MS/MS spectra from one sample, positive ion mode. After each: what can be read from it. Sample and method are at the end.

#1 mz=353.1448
55.0186 [36] 69.0344 [146][C4H5O+] 70.0658 [32] 71.0499 [24] 72.0815 [79] 73.0291 [71][C3H5O2+] 73.0655 [24] 81.0343 [110][C5H5O+] 84.0814 [66] 85.0292 [498][C4H5O2+]
87.0447 [56][C4H7O2+] 97.0291 [94][C5H5O2+] 97.0653 [35] 99.0445 [23] 101.0240 [999][C4H5O3+] 102.0273 [32] 103.0757 [36] 107.0496 [29] 109.0287 [83][C6H5O2+] 119.0345 [378][C4H7O4+]
127.0395 [347][C6H7O3+] 145.0501 [196][C6H9O4+] 157.0862 [62][C8H13O3+ (loss of C6H12O7)] 164.0713 [24] 245.0668 [90] 263.0764 [153]
Annotation: Ion C14H25O10+, likely [M+H]+ of C14H24O10; structure open. Likely class: Saccharolipids. Retention time: 5.2 min.

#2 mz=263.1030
70.0660 [93][C4H8N+ (loss of C9H7NO4)] 72.0815 [63][C4H10N+ (loss of C9H5NO4)] 84.0453 [114][C4H6NO+ (loss of C9H9NO3)] 85.0290 [70][C4H5O2+ (loss of C9H10N2O2)] 86.0972 [268] 87.1005 [75] 97.0291 [68][C5H5O2+ (loss of C8H10N2O2)] 107.0498 [116][C7H7O+ (loss of C6H8N2O3)] 118.0658 [183][C8H8N+ (loss of C5H7NO4)] 121.0652 [68][C8H9O+ (loss of C5H6N2O3)]
124.0397 [53][C6H6NO2+ (loss of C7H9NO2)] 127.0393 [53][C6H7O3+ (loss of C7H8N2O)] 128.0710 [54][C6H10NO2+ (loss of C7H5NO2)] 132.0813 [134][C9H10N+ (loss of C4H5NO4)] 132.1021 [103] 133.1054 [55] 134.1072 [58] 137.0602 [688][C8H9O2+ (loss of C5H6N2O2)] 144.0811 [195][C10H10N+ (loss of C3H5NO4)] 146.0605 [698][C9H8NO+ (loss of C4H7NO3)]
147.0639 [80] 188.0711 [999][C11H10NO2+ (loss of C2H5NO2)] 189.0748 [158] 217.0990 [123][C12H13N2O2+ (loss of CH2O2)] 245.0977 [54] 246.0761 [68] 247.0730 [67][C12H11N2O4+ (loss of CH4)] 263.1038 [227][precursor]
Annotation: Ion C13H15N2O4+, likely [M+H]+ of C13H14N2O4; structure open. Likely class: Indoles and derivatives. Retention time: 5.1 min.
Structure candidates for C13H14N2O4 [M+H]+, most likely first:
- Konbamidin, O=C(O)CNC(Cc1c[nH]c2ccccc12)C(=O)O: 0.30
- none of these: 0.70

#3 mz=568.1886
61.0293 [67][C2H5O2+] 69.0343 [210][C4H5O+] 73.0292 [84][C3H5O2+] 81.0343 [199][C5H5O+] 85.0292 [999][C4H5O2+] 87.0084 [239][C3H3O3+] 97.0291 [477][C5H5O2+] 99.0448 [149][C5H7O2+] 103.0397 [92][C4H7O3+] 105.0188 [446][C3H5O4+]
109.0290 [309][C6H5O2+] 123.0446 [97][C7H7O2+] 127.0395 [709][C6H7O3+] 137.0600 [58][C8H9O2+] 141.0552 [67][C7H9O3+] 145.0499 [290][C6H9O4+] 147.0442 [187][C9H7O2+] 159.0295 [172][C6H7O5+] 165.0551 [585][C9H9O3+] 183.0658 [74][C9H11O4+]
189.0400 [430][C7H9O6+] 207.0659 [205][C11H11O4+] 231.0473 [161] 231.0674 [59] 249.0798 [179][C16H11NO2+•] 335.0766 [81] 353.0870 [55] 389.1071 [70]
Annotation: Ion formula C22H34NO16+; adduct and structure open. Likely class: Organooxygen compounds. Retention time: 5.2 min.

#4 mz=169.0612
81.0342 [27] 109.0290 [41][C6H5O2+ (loss of CH4N2O)] 110.0606 [23] 111.0447 [47][C6H7O2+ (loss of CH2N2O)] 124.0762 [65] 127.0394 [42][C6H7O3+ (loss of CH2N2)] 128.0711 [258] 134.0605 [28] 151.0870 [26] 152.0346 [999][C7H6NO3+ (loss of NH3)]
152.0706 [109] 153.0382 [87]
Annotation: Ion formula C7H9N2O3+; adduct and structure open. Retention time: 5.2 min.

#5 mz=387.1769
69.0341 [61][C4H5O+] 70.0660 [450][C4H8N+] 72.0815 [141][C4H10N+] 84.0450 [194][C4H6NO+] 84.0814 [109][C5H10N+] 85.0290 [145][C4H5O2+] 85.0768 [57][C4H9N2+] 86.0971 [334][C5H12N+] 97.0292 [321][C5H5O2+] 97.0767 [58][C5H9N2+]
100.0763 [59][C5H10NO+] 107.0497 [999][C7H7O+] 127.0391 [125][C6H7O3+] 132.1024 [56][C6H14NO2+] 133.0650 [53][C9H9O+] 137.0600 [170][C8H9O2+] 149.0607 [54][C9H9O2+] 151.0390 [112][C8H7O3+] 161.0598 [59][C10H9O2+] 163.1119 [145][C11H15O+]
164.0711 [55][C9H10NO2+] 192.0653 [223] 197.1293 [193][C10H17N2O2+ (loss of C7H10O6)] 243.1348 [304][C11H19N2O4+ (loss of C6H8O4)] 263.1393 [125] 281.1505 [889][C14H21N2O4+ (loss of C3H6O4)] 351.1590 [176] 369.1673 [134][C17H25N2O7+ (loss of H2O)]
Annotation: The ion is best explained as C17H27N2O8+. Retention time: 5.2 min.

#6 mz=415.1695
70.0661 [22][C4H8N+] 81.0341 [6] 83.0111 [31][C2H4NaO2+] 84.0815 [6] 85.0291 [11][C4H5O2+] 86.0971 [11] 107.0502 [6] 109.0289 [10] 113.0213 [46][C3H6NaO3+] 129.1035 [9]
138.0552 [7] 148.0374 [14][C6H7NNaO2+] 208.0585 [109][C8H11NNaO4+] 212.0900 [48][C8H15NNaO4+] 226.0692 [152][C8H13NNaO5+ (loss of C8H15NO4)] 227.0728 [12] 244.0802 [17][C8H15NNaO6+ (loss of C8H13NO3)] 298.0905 [132][C11H17NNaO7+ (loss of C5H11NO2)] 299.0941 [16] 316.1012 [278][C11H19NNaO8+ (loss of C5H9NO)]
317.1046 [37] 397.1596 [10] 415.1698 [999][precursor]
Annotation: Ion C16H28N2NaO9+, likely [M+Na]+ of C16H28N2O9; structure open. Retention time: 5.3 min.
Structure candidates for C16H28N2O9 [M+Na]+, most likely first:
- CC(=O)NC1C(O)OC(CO)C(O)C1OC(C)C(=O)NC(C(=O)O)C(C)C (in silico): 0.11
- CC(=O)NC(C=O)C(OC(C)C(=O)NC(C(=O)O)C(C)C)C(O)C(O)CO (in silico): 0.07
- none of these: 0.82

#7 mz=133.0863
55.0552 [65][C4H7+ (loss of C2H6O3)] 70.0659 [26] 73.0656 [999][C4H9O+ (loss of C2H4O2)] 74.0245 [30] 74.0690 [83] 79.0550 [60][C6H7+ (loss of 3 H2O)] 87.1004 [34] 88.0763 [26] 91.0550 [36] 105.0706 [202]
106.0658 [70] 106.0738 [28] 115.0760 [22] 116.0712 [32] 133.0852 [27][precursor]
Annotation: Ion C6H13O3+, likely [M+H]+ of C6H12O3; structure open. Retention time: 5.1 min.

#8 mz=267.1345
56.0504 [91][C3H6N+] 58.0661 [31][C3H8N+] 74.0609 [999][C3H8NO+ (loss of C10H11NO3)] 75.0642 [42] 84.0452 [29][C4H6NO+ (loss of C9H13NO3)] 87.0448 [22] 89.0604 [24] 91.0548 [22][C7H7+ benzyl/tropylium] 105.0705 [25] 107.0498 [52]
120.0813 [423][C8H10N+ phenylalanine immonium] 121.0848 [36] 131.0490 [21][C9H7O+ (loss of C4H12N2O3)] 136.0622 [135] 136.0761 [33][C8H10NO+ (loss of C5H9NO3)] 166.0868 [377][C9H12NO2+ from *NC(Cc1ccccc1)C(=O)O] 167.0901 [45] 176.1076 [40][C11H14NO+ (loss of C2H5NO3)] 209.1288 [34] 221.1295 [66][C12H17N2O2+ (loss of CH2O2)]
222.0775 [26] 222.1127 [22] 249.1247 [54][C13H17N2O3+ (loss of H2O)] 250.0725 [20] 250.1039 [22] 267.1347 [226][precursor]
Annotation: Putatively H-Thr-Phe-OH (C13H18N2O4, [M+H]+): CC(O)C(N)C(=O)NC(Cc1ccccc1)C(=O)O. Compound class: Carboxylic acids and derivatives. Retention time: 5.2 min.

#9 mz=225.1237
83.0499 [47][C5H7O+ (loss of C6H10N2O2)] 91.0549 [25] 95.0499 [25] 97.0656 [25] 123.0445 [22] 123.0810 [32] 125.0602 [129][C7H9O2+ (loss of C4H8N2O)] 137.0601 [52][C8H9O2+ (loss of C3H8N2O)] 151.0757 [59][C9H11O2+ (loss of C2H6N2O)] 161.1077 [655][C10H13N2+ (loss of CH2O2 + H2O)]
162.1114 [87] 163.1121 [235] 164.1157 [34] 180.0648 [22] 181.1227 [27] 193.0500 [20] 207.0655 [20] 207.1133 [999][C11H15N2O2+ (loss of H2O)] 208.0971 [36] 208.1164 [161]
225.1239 [251][precursor]
Annotation: Ion C11H17N2O3+, likely [M+H]+ of C11H16N2O3; structure open. Retention time: 5.0 min.

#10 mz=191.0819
58.0661 [175] 81.0341 [53][C5H5O+ (loss of C5H6N2O)] 91.0548 [84][C7H7+ (loss of C3H4N2O2)] 96.0448 [53][C5H6NO+ (loss of C5H5NO)] 103.0546 [49][C8H7+ (loss of C2H4N2O2)] 105.0706 [424][C8H9+ (loss of C2H2N2O2)] 106.0654 [51][C7H8N+ (loss of C3H3NO2)] 107.0497 [189][C7H7O+ (loss of C3H4N2O)] 107.0860 [48][C8H11+ (loss of C2N2O2)] 119.0494 [51][C8H7O+ (loss of C2H4N2O)]
120.0812 [81][C8H10N+ (loss of C2HNO2)] 131.0498 [92][C9H7O+ (loss of CH4N2O)] 131.0858 [74] 133.0653 [999][C9H9O+ (loss of CH2N2O)] 133.1015 [85] 140.0342 [58] 145.1020 [67] 146.0603 [124][C9H8NO+ (loss of CH3NO)] 148.0760 [61][C9H10NO+ (loss of HNCO)] 149.0711 [93][C8H9N2O+ (loss of C2H2O)]
150.0553 [349][C8H8NO2+ (loss of C2H3N)] 163.0760 [55] 164.0708 [143][C9H10NO2+ (loss of HCN)] 173.1329 [50] 174.0555 [113][C10H8NO2+ (loss of NH3)] 174.0900 [60] 174.1048 [67] 191.0838 [270][precursor]
Annotation: Ion formula C10H11N2O2+; adduct and structure open. Retention time: 5.1 min.

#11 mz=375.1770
72.0816 [64][C4H10N+] 81.0342 [25] 84.0451 [91][C4H6NO+] 96.0451 [128][C5H6NO+] 97.0291 [33] 98.0607 [88][C5H8NO+] 109.0289 [37] 126.0554 [216][C6H8NO2+] 127.0395 [22] 137.0601 [22]
138.0553 [999][C7H8NO2+] 139.0588 [85] 144.0659 [186][C6H10NO3+] 144.1022 [120][C7H14NO2+] 168.0659 [281][C8H10NO3+] 169.0695 [31] 186.0766 [152][C8H12NO4+ (loss of C8H15NO4)] 190.1078 [119][C8H16NO4+ (loss of C8H11NO4)] 375.1760 [92][precursor]
Annotation: Ion formula probably C16H27N2O8+. Retention time: 5.2 min.

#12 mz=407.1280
55.0188 [36] 70.0660 [50][C4H8N+] 72.0816 [50][C4H10N+] 74.0068 [56][C2H4NS+] 84.0451 [40] 92.0172 [242][C2H6NOS+] 99.0556 [23] 104.0535 [68][C4H10NS+] 107.0498 [834][C7H7O+] 108.0533 [70]
112.0398 [110][C5H6NO2+] 121.0400 [30] 130.0504 [725][C5H8NO3+] 131.0539 [46] 137.0601 [26] 142.0658 [153][C10H8N+] 145.0611 [90][C5H9N2O3+] 160.0065 [30] 160.0762 [95][C10H10NO+] 177.0335 [261]
178.0175 [330][C5H8NO4S+] 195.0441 [999] 196.0478 [62] 221.0957 [32] 301.0860 [372][C12H17N2O5S+ (loss of C7H6O)] 302.0892 [76] 364.1394 [35] 407.1271 [73][precursor]
Annotation: Ion C19H23N2O6S+, likely [M+H]+ of C19H22N2O6S; structure open. Likely class: Carboxylic acids and derivatives. Retention time: 5.1 min.

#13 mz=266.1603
56.0503 [109] 58.0659 [21] 69.0342 [34] 69.0707 [143][C5H9+ (loss of C6H15NO6)] 70.0658 [27] 74.0609 [999] 84.0451 [22] 85.0292 [150][C4H5O2+ (loss of C7H19NO4)] 86.0970 [24] 87.0446 [27]
91.0550 [24] 97.0291 [26] 98.9845 [27] 105.0704 [72][C8H9+ (loss of C3H15NO6)] 107.0497 [63][C7H7O+ (loss of C4H17NO5)] 120.0814 [423] 127.0394 [65][C6H7O3+ (loss of C5H17NO3)] 145.0502 [132][C6H9O4+ (loss of C5H15NO2)] 149.0604 [25] 163.0609 [66][C6H11O5+ (loss of C5H13NO)]
166.0868 [480][C9H12NO2+ (loss of C2H12O4)] 176.1080 [24] 217.0068 [22] 221.1286 [82] 249.1241 [125]
Annotation: Ion formula C11H24NO6+; adduct and structure open. Retention time: 5.2 min.

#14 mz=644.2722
56.0503 [84][C3H6N+] 70.0659 [218][C4H8N+] 84.0813 [96][C5H10N+] 86.0971 [371][C5H12N+] 110.0719 [987][C5H8N3+] 129.1028 [72][C6H13N2O+] 156.0773 [833][C6H10N3O2+] 167.0818 [88][C8H11N2O2+] 185.0931 [207][C8H13N2O3+] 201.9209 [47]
233.0961 [102][C9H17N2O3S+] 253.0936 [84] 271.1033 [78] 544.0417 [56] 626.2639 [103][C26H40N7O9S+ (loss of H2O)] 644.2724 [999][precursor]
Annotation: Ion C26H42N7O10S+, likely [M+H]+ of C26H41N7O10S; structure open. Likely class: Carboxylic acids and derivatives. Retention time: 5.2 min.

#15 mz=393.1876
69.0342 [21] 72.0816 [78][C4H10N+] 81.0343 [31] 83.0499 [23] 84.0451 [75][C4H6NO+] 86.0971 [31] 96.0451 [119][C5H6NO+] 97.0290 [33] 98.0607 [84][C5H8NO+] 109.0290 [36]
126.0555 [205][C6H8NO2+] 138.0553 [999][C7H8NO2+] 139.0589 [88] 144.0659 [182][C6H10NO3+] 144.1022 [130][C7H14NO2+] 168.0659 [279][C8H10NO3+] 169.0696 [34] 186.0766 [136][C8H12NO4+] 190.1078 [120][C8H16NO4+] 309.1817 [54]
357.2019 [28] 375.1765 [162] 376.1812 [51]
Annotation: Ion C16H29N2O9+, likely [M+H]+ of C16H28N2O9; structure open. Retention time: 5.2 min.
Structure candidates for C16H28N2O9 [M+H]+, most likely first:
- CC(=O)NC1C(O)OC(CO)C(O)C1OC(C)C(=O)NC(C(=O)O)C(C)C (in silico): 0.10
- CC(=O)NC(C=O)C(OC(C)C(=O)NC(C(=O)O)C(C)C)C(O)C(O)CO (in silico): 0.03
- none of these: 0.87

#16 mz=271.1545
67.0552 [38] 79.0551 [47][C6H7+ (loss of C8H16O5)] 81.0342 [45][C5H5O+ (loss of C9H18O4)] 81.0704 [40] 83.0500 [46][C5H7O+ (loss of C9H16O4)] 87.0447 [68][C4H7O2+ (loss of C10H16O3)] 91.0550 [34] 98.0608 [57] 99.0449 [38] 101.0606 [59][C5H9O2+ (loss of C9H14O3)]
107.0498 [999][C7H7O+ (loss of C7H16O4)] 107.0864 [34] 109.0656 [40][C7H9O+ (loss of C7H14O4)] 111.0445 [35] 127.0396 [46][C6H7O3+ (loss of C8H16O2)] 129.0555 [60][C6H9O3+ (loss of C8H14O2)] 131.0859 [43][C10H11+ (loss of C4H12O5)] 137.0601 [104][C8H9O2+ (loss of C6H14O3)] 147.0658 [53][C6H11O4+ (loss of C8H12O)] 151.0871 [48]
158.0605 [156] 166.0868 [639] 186.0920 [121] 198.1125 [34] 201.0374 [128] 203.0532 [67] 226.1075 [33] 254.1014 [50]
Annotation: Ion formula C14H23O5+; adduct and structure open. This ion alone may not settle the call. Retention time: 5.2 min.

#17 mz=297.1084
105.0703 [91][C8H9+ (loss of C5H8N2O6)] 107.0499 [191][C7H7O+ (loss of C6H10N2O5)] 120.0812 [103][C8H10N+ (loss of C5H7NO6)] 137.0602 [285][C8H9O2+ (loss of C5H8N2O4)] 148.0762 [306][C9H10NO+ (loss of C4H7NO5)] 151.0756 [109][C9H11O2+ (loss of C4H6N2O4)] 152.0822 [93] 164.0711 [181][C9H10NO2+ (loss of C4H7NO4)] 173.0715 [78][C10H9N2O+ (loss of C3H8O5)] 192.0659 [564][C10H10NO3+ (loss of C3H7NO3)]
194.0820 [285][C10H12NO3+ (loss of C3H5NO3)] 206.0812 [83] 207.0889 [94] 219.0779 [138][C11H11N2O3+ (loss of C2H6O3)] 220.0612 [999][C11H10NO4+ (loss of C2H7NO2)] 221.0645 [118] 233.1281 [80] 234.0769 [348][C12H12NO4+ (loss of CH5NO2)] 237.0879 [631][C11H13N2O4+ (loss of C2H4O2)] 244.0613 [328][C13H10NO4+ (loss of 2 H2O + NH3)]
251.1158 [214] 256.0804 [96] 262.0719 [874][C13H12NO5+ (loss of H2O + NH3)] 262.1063 [90] 263.0747 [170] 280.0832 [97][C13H14NO6+ (loss of NH3)] 280.1173 [114] 280.1544 [127]
Annotation: Ion C13H17N2O6+, likely [M+H]+ of C13H16N2O6; structure open. Likely class: Carboxylic acids and derivatives. Retention time: 5.1 min.
Structure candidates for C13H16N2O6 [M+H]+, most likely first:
- NC(=O)CC(NC(Cc1ccc(O)cc1)C(=O)O)C(=O)O: 0.13
- none of these: 0.87

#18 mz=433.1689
69.0341 [6] 70.0658 [19] 72.0818 [16] 81.0343 [19][C5H5O+] 84.0451 [6] 85.0293 [28][C4H5O2+] 86.0607 [6] 86.0971 [22] 97.0291 [9] 107.0498 [31][C7H7O+]
109.0289 [21][C6H5O2+] 126.0555 [6] 127.0397 [37][C6H7O3+] 129.1033 [7] 137.0602 [26][C8H9O2+] 154.0864 [19] 185.0428 [6] 187.0609 [25][C8H11O5+] 190.0866 [6] 201.0372 [18][C6H10NaO6+]
203.0531 [10][C6H12NaO6+] 271.1170 [10][C11H20NaO6+ (loss of C6H10O5)] 303.1028 [6] 305.0845 [10] 363.0906 [240][C12H20NaO11+ (loss of C5H10)] 364.0953 [39] 365.1061 [70] 433.1693 [999][precursor]
Annotation: Ion C17H30NaO11+, likely [M+Na]+ of C17H30O11; structure open. Retention time: 5.1 min.
Structure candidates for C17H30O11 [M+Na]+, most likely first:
- CC(C)=CCOC1OC(COC2OC(CO)C(O)C(O)C2O)C(O)C(O)C1O: 0.12
- C=CC(C)(C)OC1OC(COC2OC(CO)C(O)C(O)C2O)C(O)C(O)C1O (in silico): 0.06
- none of these: 0.82

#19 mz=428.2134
57.0343 [31] 61.0293 [79][C2H5O2+] 69.0344 [138][C4H5O+] 69.0707 [199][C5H9+] 70.0658 [35] 72.0818 [38] 73.0293 [50][C3H5O2+] 81.0343 [42][C5H5O+] 85.0292 [999][C4H5O2+] 86.0328 [36]
87.0447 [43][C4H7O2+] 91.0397 [91][C3H7O3+] 97.0291 [132][C5H5O2+] 99.0449 [37] 109.0289 [72][C6H5O2+] 127.0395 [379][C6H7O3+] 128.0428 [24] 145.0500 [583][C6H9O4+] 146.0535 [43] 163.0606 [960][C6H11O5+]
164.0636 [57] 213.1127 [24] 231.1233 [103][C11H19O5+ (loss of C6H15NO6)] 325.1140 [218][C12H21O10+ (loss of C5H13NO)] 326.1168 [49] 345.1456 [24]
Annotation: Ion C17H34NO11+, likely [M+NH4]+ of C17H30O11; structure open. Likely class: Fatty Acyls. Retention time: 5.0 min.
Structure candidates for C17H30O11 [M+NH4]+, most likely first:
- CC(C)=CCOC1OC(COC2OC(CO)C(O)C(O)C2O)C(O)C(O)C1O: 0.35
- Lentztrehalose B, CC(C)=CCOC1C(CO)OC(OC2OC(CO)C(O)C(O)C2O)C(O)C1O: 0.03
- none of these: 0.62

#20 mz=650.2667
85.0290 [68][C4H5O2+] 93.0340 [63][C6H5O+] 95.0499 [120][C6H7O+] 106.0416 [84] 107.0498 [32] 121.0652 [94][C8H9O+] 123.0446 [302][C7H7O2+] 130.0499 [30] 133.0654 [57][C9H9O+] 140.0468 [64]
147.0759 [31] 149.0604 [215][C9H9O2+] 153.0915 [61][C9H13O2+] 155.0705 [283][C8H11O3+] 161.0601 [205][C10H9O2+] 167.0707 [203][C9H11O3+] 177.0553 [181][C10H9O3+] 181.0861 [134][C10H13O3+] 183.0658 [453][C9H11O4+] 191.0704 [34]
193.0862 [413][C11H13O3+] 194.0897 [57] 195.0655 [146][C10H11O4+] 209.0813 [999][C11H13O4+] 210.0848 [148] 225.0753 [149] 243.0888 [46] 276.1184 [70]
Annotation: Ion C28H44NO16+, likely [M+NH4]+ of C28H40O16; structure open. Retention time: 5.3 min.

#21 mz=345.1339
70.0658 [22] 84.0815 [25] 86.0970 [25] 107.0497 [340][C7H7O+] 121.0656 [40] 122.0366 [41] 122.0971 [22] 137.0601 [999][C8H9O2+] 138.0635 [128] 138.0919 [39]
149.0602 [21] 161.0603 [34] 166.0868 [103] 175.0749 [32] 184.0975 [47] 191.0709 [53][C11H11O3+ (loss of C8H10O3)] 221.0603 [23] 225.0908 [25] 265.0866 [39] 267.1023 [35]
277.0871 [25] 285.1139 [38] 297.1132 [25] 309.1124 [44]
Annotation: Ion C19H21O6+, likely [M+H]+ of C19H20O6; structure open. Retention time: 5.3 min.

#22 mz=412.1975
84.0815 [999][C5H10N+] 85.0848 [55] 107.0497 [47][C7H7O+] 144.1023 [158][C7H14NO2+] 270.1348 [22] 288.1450 [93][C13H22NO6+ (loss of C7H8O2)] 412.1981 [507][precursor]
Annotation: Ion formula probably C20H30NO8+. Retention time: 5.2 min.

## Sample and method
Sample origin: Cyrtopodium glutiniferum
Instrument: Q Exactive Plus
Preparation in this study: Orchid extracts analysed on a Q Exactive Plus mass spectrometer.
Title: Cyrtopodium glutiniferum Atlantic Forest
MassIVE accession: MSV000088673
